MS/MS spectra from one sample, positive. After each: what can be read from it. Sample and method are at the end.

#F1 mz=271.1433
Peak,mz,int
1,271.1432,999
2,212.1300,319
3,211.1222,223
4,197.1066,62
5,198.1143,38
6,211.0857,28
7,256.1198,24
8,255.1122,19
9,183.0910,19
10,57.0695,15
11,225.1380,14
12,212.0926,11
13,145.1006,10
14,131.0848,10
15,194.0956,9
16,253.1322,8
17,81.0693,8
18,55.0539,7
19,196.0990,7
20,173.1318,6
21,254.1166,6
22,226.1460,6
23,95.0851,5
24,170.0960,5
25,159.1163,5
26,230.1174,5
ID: Ion formula C16H19N2O2+; adduct and structure open. Confidence 0.99. Elutes at 922 s.
Peaks: 57.0695: C4H9+; 183.0910: C12H11N2+ (loss of C4H8O2); 197.1066: C13H13N2+ (loss of C3H6O2); 198.1143: C13H14N2+•; 211.0857: C13H11N2O+ (loss of C3H8O); 211.1222: C14H15N2+ (loss of C2H4O2); 212.1300: C14H16N2+•; 225.1380: C15H17N2+ (loss of CH2O2); 255.1122: C15H15N2O2+ (loss of CH4); 271.1432: C16H19N2O2+ (precursor)

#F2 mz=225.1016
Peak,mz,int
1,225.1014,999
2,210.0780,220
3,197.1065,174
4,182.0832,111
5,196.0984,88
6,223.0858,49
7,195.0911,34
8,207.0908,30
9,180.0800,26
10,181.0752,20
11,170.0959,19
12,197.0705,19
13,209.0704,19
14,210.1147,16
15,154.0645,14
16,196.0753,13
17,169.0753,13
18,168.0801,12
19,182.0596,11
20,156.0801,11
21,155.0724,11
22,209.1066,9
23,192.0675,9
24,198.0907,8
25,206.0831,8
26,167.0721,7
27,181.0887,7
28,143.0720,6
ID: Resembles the [M+H]+ spectrum of Pyocyanin (Cn1c2cccc(=O)c-2nc2ccccc21, m/z 211.0866); the precursor differs by +CH2. Likely C14H12N2O, observed as [M+H]+. The scaffold is a hypothesis. Elutes at 924 s.
Peaks: 154.0645: C11H8N+ (loss of C3H5NO); 169.0753: C11H9N2+ (loss of C3H4O); 181.0752: C12H9N2+ (loss of C2H4O); 182.0832: C12H10N2+•; 195.0911: C13H11N2+ (loss of CH2O); 196.0984: C13H12N2+•; 197.0705: C12H9N2O+ (loss of C2H4); 197.1065: C13H13N2+ (loss of CO); 207.0908: C14H11N2+ (loss of H2O); 210.0780: C13H10N2O+•; 225.1014: C14H13N2O+ (precursor)

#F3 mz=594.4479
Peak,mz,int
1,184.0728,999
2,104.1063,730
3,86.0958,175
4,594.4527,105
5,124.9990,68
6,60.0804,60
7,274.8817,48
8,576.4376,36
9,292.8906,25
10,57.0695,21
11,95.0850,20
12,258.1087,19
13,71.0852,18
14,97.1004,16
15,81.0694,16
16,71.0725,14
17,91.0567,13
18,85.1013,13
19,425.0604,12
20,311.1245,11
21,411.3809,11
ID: Fragments are those of a lysophosphatidylcholine. Mass fits LPC 23:0, C31H64NO7P, as [M+H]+. Elutes at 928 s.
Peaks: 60.0804: C3H10N+; 86.0958: C5H12N+; 104.1063: C5H14NO+; 124.9990: C2H6O4P+; 184.0728: C5H15NO4P+; 594.4527: C31H65NO7P+ (precursor)

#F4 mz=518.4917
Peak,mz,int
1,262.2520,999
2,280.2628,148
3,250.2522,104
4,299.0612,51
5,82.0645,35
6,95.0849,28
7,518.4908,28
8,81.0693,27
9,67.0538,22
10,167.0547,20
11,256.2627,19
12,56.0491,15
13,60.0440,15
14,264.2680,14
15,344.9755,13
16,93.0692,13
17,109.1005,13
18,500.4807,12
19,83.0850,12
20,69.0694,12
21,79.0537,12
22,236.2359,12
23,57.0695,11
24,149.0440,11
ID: Ion formula C34H64NO2+; adduct and structure open. Confidence 1.00. Elutes at 927 s.
Peaks: 250.2522: C17H32N+; 262.2520: C18H32N+; 280.2628: C18H34NO+; 518.4908: C34H64NO2+ (precursor)

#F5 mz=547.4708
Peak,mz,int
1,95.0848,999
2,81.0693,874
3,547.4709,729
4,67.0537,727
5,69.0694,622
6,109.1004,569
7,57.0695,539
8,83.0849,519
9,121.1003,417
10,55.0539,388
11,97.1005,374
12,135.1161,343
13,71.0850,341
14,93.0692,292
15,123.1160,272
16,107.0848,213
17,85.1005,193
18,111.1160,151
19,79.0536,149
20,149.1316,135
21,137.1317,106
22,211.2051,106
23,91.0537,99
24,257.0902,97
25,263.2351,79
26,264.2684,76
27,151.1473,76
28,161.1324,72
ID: Likely formula C35H64O5 ([M+H-H2O]+, ion C35H63O4+). Likely class: Glycerolipids. Confidence 0.93. Elutes at 926 s.
Peaks: 55.0539: C4H7+; 57.0695: C4H9+; 67.0537: C5H7+; 69.0694: C5H9+; 71.0850: C5H11+; 79.0536: C6H7+; 81.0693: C6H9+; 83.0849: C6H11+; 85.1005: C6H13+; 91.0537: C7H7+; 93.0692: C7H9+; 95.0848: C7H11+; 97.1005: C7H13+; 107.0848: C8H11+; 109.1004: C8H13+; 111.1160: C8H15+; 121.1003: C9H13+; 123.1160: C9H15+; 135.1161: C10H15+; 137.1317: C10H17+; 149.1316: C11H17+; 151.1473: C11H19+; 161.1324: C12H17+; 211.2051: C14H27O+; 263.2351: C18H31O+; 547.4709: C35H63O4+ (precursor)

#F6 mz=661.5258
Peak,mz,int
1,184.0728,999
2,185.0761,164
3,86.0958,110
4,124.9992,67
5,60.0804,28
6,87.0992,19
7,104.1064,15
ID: Lipid: SM 31:1;O2 (C36H73N2O6P, [M+H]+). Elutes at 921 s.
Peaks: 86.0958: C5H12N+; 124.9992: C2H6O4P+; 184.0728: C5H15NO4P+

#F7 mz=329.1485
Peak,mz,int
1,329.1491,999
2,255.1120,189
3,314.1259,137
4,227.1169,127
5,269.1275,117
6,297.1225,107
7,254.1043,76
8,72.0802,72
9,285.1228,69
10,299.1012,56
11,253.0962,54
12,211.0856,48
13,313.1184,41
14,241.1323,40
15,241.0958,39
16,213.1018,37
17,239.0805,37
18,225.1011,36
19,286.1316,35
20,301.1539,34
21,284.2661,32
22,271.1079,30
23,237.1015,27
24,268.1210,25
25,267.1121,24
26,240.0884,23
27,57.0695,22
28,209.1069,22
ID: Likely formula C18H20N2O4 ([M+H]+, ion C18H21N2O4+). Confidence 0.97. Elutes at 923 s.
Peaks: 57.0695: C4H9+; 72.0802: C4H10N+; 209.1069: C14H13N2+ (loss of C4H8O4); 211.0856: C13H11N2O+ (loss of C5H10O3); 213.1018: C13H13N2O+ (loss of C5H8O3); 225.1011: C14H13N2O+ (loss of C4H8O3); 227.1169: C14H15N2O+ (loss of C4H6O3); 237.1015: C15H13N2O+ (loss of C3H8O3); 239.0805: C14H11N2O2+ (loss of C4H10O2); 240.0884: C14H12N2O2+•; 241.0958: C14H13N2O2+ (loss of C4H8O2); 241.1323: C15H17N2O+ (loss of C3H4O3); 253.0962: C15H13N2O2+ (loss of C3H8O2); 254.1043: C15H14N2O2+•; 255.1120: C15H15N2O2+ (loss of C3H6O2); 267.1121: C16H15N2O2+ (loss of C2H6O2); 269.1275: C16H17N2O2+ (loss of C2H4O2); 297.1225: C17H17N2O3+ (loss of CH4O); 299.1012: C16H15N2O4+ (loss of C2H6); 329.1491: C18H21N2O4+ (precursor)

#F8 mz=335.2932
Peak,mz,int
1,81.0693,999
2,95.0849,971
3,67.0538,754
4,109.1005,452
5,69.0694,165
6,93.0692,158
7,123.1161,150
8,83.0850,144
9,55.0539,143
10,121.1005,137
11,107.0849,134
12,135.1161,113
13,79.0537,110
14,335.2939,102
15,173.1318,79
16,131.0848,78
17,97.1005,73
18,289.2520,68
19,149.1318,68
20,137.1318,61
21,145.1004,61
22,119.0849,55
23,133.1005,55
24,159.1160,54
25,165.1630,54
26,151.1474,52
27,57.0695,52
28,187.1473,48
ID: Ion formula C22H39O2+; adduct and structure open. Likely class: Fatty Acyls. Confidence 1.00. Elutes at 921 s.
Peaks: 55.0539: C4H7+; 57.0695: C4H9+; 67.0538: C5H7+; 69.0694: C5H9+; 79.0537: C6H7+; 81.0693: C6H9+; 83.0850: C6H11+; 93.0692: C7H9+; 95.0849: C7H11+; 97.1005: C7H13+; 107.0849: C8H11+; 109.1005: C8H13+; 119.0849: C9H11+; 121.1005: C9H13+; 123.1161: C9H15+; 131.0848: C10H11+; 133.1005: C10H13+; 135.1161: C10H15+; 137.1318: C10H17+ (loss of C12H22O2); 145.1004: C11H13+ (loss of C11H26O2); 149.1318: C11H17+ (loss of C11H22O2); 151.1474: C11H19+ (loss of C11H20O2); 159.1160: C12H15+ (loss of C10H24O2); 165.1630: C12H21+ (loss of C10H18O2); 173.1318: C13H17+ (loss of C9H22O2); 335.2939: C22H39O2+ (precursor)

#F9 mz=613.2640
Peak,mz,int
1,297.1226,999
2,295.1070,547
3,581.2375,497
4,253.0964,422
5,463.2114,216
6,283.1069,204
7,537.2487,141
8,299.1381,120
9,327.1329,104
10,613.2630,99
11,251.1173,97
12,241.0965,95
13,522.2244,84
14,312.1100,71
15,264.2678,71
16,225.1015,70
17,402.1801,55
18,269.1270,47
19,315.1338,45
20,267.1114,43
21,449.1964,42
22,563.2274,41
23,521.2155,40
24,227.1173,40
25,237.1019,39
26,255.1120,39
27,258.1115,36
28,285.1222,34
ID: Likely formula C34H36N4O7 ([M+H]+, ion C34H37N4O7+). Likely class: Tetrapyrroles and derivatives. Confidence 0.91. Elutes at 922 s.
Peaks: 225.1015: C14H13N2O+; 241.0965: C14H13N2O2+; 251.1173: C16H15N2O+; 253.0964: C15H13N2O2+; 267.1114: C16H15N2O2+; 269.1270: C16H17N2O2+; 283.1069: C16H15N2O3+; 297.1226: C17H17N2O3+; 299.1381: C17H19N2O3+; 327.1329: C18H19N2O4+; 522.2244: C33H32NO5+ (loss of CH5N3O2); 563.2274: C33H31N4O5+ (loss of CH6O2); 581.2375: C33H33N4O6+ (loss of CH4O); 613.2630: C34H37N4O7+ (precursor)

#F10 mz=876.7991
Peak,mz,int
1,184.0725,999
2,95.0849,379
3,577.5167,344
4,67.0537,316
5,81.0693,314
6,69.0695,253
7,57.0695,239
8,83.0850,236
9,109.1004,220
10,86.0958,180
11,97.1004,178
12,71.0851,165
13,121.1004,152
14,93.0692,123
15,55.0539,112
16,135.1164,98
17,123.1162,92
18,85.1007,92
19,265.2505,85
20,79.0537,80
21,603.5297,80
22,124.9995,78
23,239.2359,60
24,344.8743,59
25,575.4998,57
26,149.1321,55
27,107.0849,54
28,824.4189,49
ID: Level 4: C55H106NO6+. Elutes at 919 s.
Peaks: 55.0539: C4H7+; 57.0695: C4H9+; 67.0537: C5H7+; 69.0695: C5H9+; 71.0851: C5H11+; 79.0537: C6H7+; 81.0693: C6H9+; 83.0850: C6H11+; 85.1007: C6H13+; 86.0958: C5H12N+; 93.0692: C7H9+; 95.0849: C7H11+; 97.1004: C7H13+; 107.0849: C8H11+; 109.1004: C8H13+; 121.1004: C9H13+; 123.1162: C9H15+; 135.1164: C10H15+; 149.1321: C11H17+; 184.0725: C9H12O4+•; 239.2359: C16H31O+; 265.2505: C18H33O+; 575.4998: C37H67O4+; 577.5167: C37H69O4+; 603.5297: C39H71O4+

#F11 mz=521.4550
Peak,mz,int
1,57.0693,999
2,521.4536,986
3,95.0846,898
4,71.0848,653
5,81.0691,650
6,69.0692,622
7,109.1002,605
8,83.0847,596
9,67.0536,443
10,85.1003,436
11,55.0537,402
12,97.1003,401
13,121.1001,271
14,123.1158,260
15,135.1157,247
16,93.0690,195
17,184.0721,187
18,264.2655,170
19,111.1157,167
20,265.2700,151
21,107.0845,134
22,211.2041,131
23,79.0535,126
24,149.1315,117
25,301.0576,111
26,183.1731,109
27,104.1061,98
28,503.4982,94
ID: Ion formula C33H61O4+; adduct and structure open. Likely class: Glycerolipids. Confidence 0.99. Elutes at 927 s.
Peaks: 55.0537: C4H7+; 57.0693: C4H9+; 67.0536: C5H7+; 69.0692: C5H9+; 71.0848: C5H11+; 79.0535: C6H7+; 81.0691: C6H9+; 83.0847: C6H11+; 85.1003: C6H13+; 93.0690: C7H9+; 95.0846: C7H11+; 97.1003: C7H13+; 107.0845: C8H11+; 109.1002: C8H13+; 111.1157: C8H15+; 121.1001: C9H13+; 123.1158: C9H15+; 135.1157: C10H15+; 149.1315: C11H17+; 183.1731: C12H23O+; 184.0721: C9H12O4+•; 211.2041: C14H27O+; 521.4536: C33H61O4+ (precursor)

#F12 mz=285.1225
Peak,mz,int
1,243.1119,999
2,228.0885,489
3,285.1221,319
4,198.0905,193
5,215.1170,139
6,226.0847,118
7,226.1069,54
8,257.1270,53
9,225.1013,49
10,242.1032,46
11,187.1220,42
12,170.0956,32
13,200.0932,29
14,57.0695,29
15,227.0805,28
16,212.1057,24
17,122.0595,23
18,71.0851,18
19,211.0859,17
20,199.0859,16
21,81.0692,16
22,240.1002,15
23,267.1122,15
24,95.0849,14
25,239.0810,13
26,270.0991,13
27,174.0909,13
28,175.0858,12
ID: Tentative composition C16H17N2O3+. Confidence 0.76. Elutes at 922 s.
Peaks: 187.1220: C12H15N2+ (loss of C4H2O3); 198.0905: C13H12NO+ (loss of C3H5NO2); 215.1170: C13H15N2O+ (loss of C3H2O2); 225.1013: C14H13N2O+ (loss of C2H4O2); 226.0847: C14H12NO2+ (loss of C2H5NO); 228.0885: C13H12N2O2+•; 243.1119: C14H15N2O2+ (loss of C2H2O); 257.1270: C15H17N2O2+ (loss of CO); 285.1221: C16H17N2O3+ (precursor)

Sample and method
Organism or sample type: Homo sapiens
MS platform: Orbitrap Fusion Lumos
Method: C18 HSS T3, positive mode
Material: plasma (NIST SRM 1950)
Extract: cold ethanol protein precipitation
Title: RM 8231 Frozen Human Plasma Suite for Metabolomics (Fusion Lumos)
